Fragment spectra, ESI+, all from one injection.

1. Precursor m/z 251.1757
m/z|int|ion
69.0702|0.05|C5H9+ (C9H14N2O2 lost)
70.0655|0.02|
86.0966|0.96|C5H12N+ (C9H11NO2 lost)
87.0999|0.05|
103.1231|0.08|C5H15N2+ (C9H8O2 lost)
121.0649|0.12|C8H9O+ (C6H14N2O lost)
137.0599|0.11|C8H9O2+ (C6H14N2 lost)
149.0599|0.21|C9H9O2+ (C5H14N2 lost)
155.0704|0.04|
173.0810|0.03|
206.0927|0.04|
233.0848|0.04|
234.0883|0.02|
234.1491|0.26|C14H20NO2+ (NH3 lost)
235.1525|0.04|
251.1756|1.00|C14H23N2O2+ precursor
Likely formula C14H22N2O2 ([M+H]+, ion C14H23N2O2+). Retention time: 75 s.
Chance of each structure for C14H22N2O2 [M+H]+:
- NCCCCCNC(=O)CCc1ccccc1O (in silico) (0.14)
- NCCCCCNC(=O)CCc1ccc(O)cc1 (in silico) (0.07)
- not listed (0.79)

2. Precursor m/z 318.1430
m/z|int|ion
70.0655|0.07|C4H8N+
72.0812|0.21|C4H10N+
84.0810|0.22|C5H10N+
86.0965|0.14|C5H12N+
100.0395|0.04|C4H6NO2+
116.0707|0.07|C5H10NO2+
118.0863|0.04|C5H12NO2+
121.0648|0.06|C8H9O+ (C6H12N3NaO3 lost)
128.1070|0.07|C7H14NO+ (C7H7N2NaO3 lost)
130.0863|0.11|C6H12NO2+ (C8H9N2NaO2 lost)
143.1181|0.05|C7H15N2O+ (C7H6NNaO3 lost)
168.0653|0.04|C8H10NO3+ (C6H11N2NaO lost)
173.1286|0.09|C8H17N2O2+ (C6H4NNaO2 lost)
176.0711|0.05|C10H10NO2+ (C4H11N2NaO2 lost)
201.1235|0.06|C9H17N2O3+ (C5H4NNaO lost)
219.1344|0.04|C9H19N2O4+ (C5H2NNa lost)
246.0801|0.07|
257.0927|0.04|
285.1695|0.05|
300.1347|0.06|
301.1185|0.10|
318.1427|1.00|C14H21N3NaO4+ precursor
Ion formula C14H21N3NaO4+; adduct and structure open. Another ion of the same compound would help confirm this. Retention time: 76 s.

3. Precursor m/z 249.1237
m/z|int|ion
69.0703|0.06|C5H9+ (C8H8N2O3 lost)
86.0966|1.00|C5H12N+ (C8H5NO3 lost)
103.1231|0.08|
109.0649|0.10|C7H9O+ (C6H8N2O2 lost)
121.0649|0.13|C8H9O+ (C5H8N2O2 lost)
127.0756|0.06|C7H11O2+ (C6H6N2O lost)
137.0599|0.72|C8H9O2+ (C5H8N2O lost)
144.0810|0.21|C10H10N+ (C3H7NO3 lost)
149.0599|0.22|C9H9O2+ (C4H8N2O lost)
155.0705|0.29|C8H11O3+ (C5H6N2 lost)
158.0967|0.34|C11H12N+ (C2H5NO3 lost)
168.0809|0.10|C12H10N+ (CH7NO3 lost)
172.0759|0.21|C11H10NO+ (C2H7NO2 lost)
173.0810|0.18|
188.0707|0.09|C11H10NO2+ (C2H7NO lost)
214.0865|0.24|C13H12NO2+ (H2O + NH3 lost)
215.0910|0.06|
231.1132|0.19|C13H15N2O2+ (H2O lost)
232.0971|0.51|C13H14NO3+ (NH3 lost)
233.0845|0.43|
233.1005|0.06|
234.1492|0.30|
Ion formula C13H17N2O3+; adduct and structure open. Retention time: 75 s.

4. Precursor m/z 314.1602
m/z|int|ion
60.0813|0.09|C3H10N+
70.0655|0.06|C4H8N+
72.0811|0.03|
79.0546|0.06|C6H7+
85.0286|0.84|C4H5O2+
86.0319|0.03|
86.0965|0.03|
105.0337|0.15|C7H5O+
107.0493|0.10|C7H7O+
116.0709|0.06|C5H10NO2+ (C10H14O4 lost)
125.0599|0.03|
135.0442|0.12|C8H7O2+ (C7H17NO4 lost)
144.1022|0.03|
149.0600|1.00|C9H9O2+ (C6H15NO4 lost)
150.0633|0.07|
153.0548|0.06|C8H9O3+ (C7H15NO3 lost)
171.0768|0.02|
209.0270|0.07|
209.0811|0.12|C11H13O4+ (C4H11NO2 lost)
255.0867|0.08|C12H15O6+ (C3H9N lost)
279.1353|0.02|
314.1601|0.33|C15H24NO6+ precursor
Ion formula C15H24NO6+; adduct and structure open. Retention time: 73 s.

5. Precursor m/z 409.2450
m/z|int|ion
70.0655|1.00|C4H8N+
71.0688|0.06|
72.0811|0.11|C4H10N+
86.0965|0.06|C5H12N+
98.0601|0.64|C5H8NO+
99.0635|0.06|
120.0810|0.04|C8H10N+
126.0551|0.52|C6H8NO2+
133.0608|0.06|C4H9N2O3+
136.0758|0.06|C8H10NO+
166.0863|0.04|C9H12NO2+
167.1184|0.08|C9H15N2O+
195.1127|0.19|C10H15N2O2+
213.1236|0.05|C10H17N2O3+ (C10H16N2O2 lost)
215.1392|0.83|C10H19N2O3+ (C10H14N2O2 lost)
216.1426|0.06|
226.0838|0.04|
312.1921|0.47|C15H26N3O4+ (C5H7NO lost)
313.1955|0.11|
326.1980|0.03|
351.2316|0.03|
409.2456|0.26|C20H33N4O5+ precursor
Likely formula C20H32N4O5 ([M+H]+, ion C20H33N4O5+). Retention time: 76 s.
Chance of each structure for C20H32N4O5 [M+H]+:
- CC(C)C(NC(=O)C1CCCN1C(=O)C1CCCN1C(=O)C1CCCN1)C(=O)O (in silico) (0.22)
- not listed (0.78)

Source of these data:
Species: Mus musculus
Instrument: Q Exactive
Preparation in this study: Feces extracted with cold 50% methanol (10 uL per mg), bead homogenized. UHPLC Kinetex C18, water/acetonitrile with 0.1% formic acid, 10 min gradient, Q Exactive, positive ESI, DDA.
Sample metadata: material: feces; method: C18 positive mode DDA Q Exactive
Dataset: Maternal Infant Mouse Antibiotics
Accession: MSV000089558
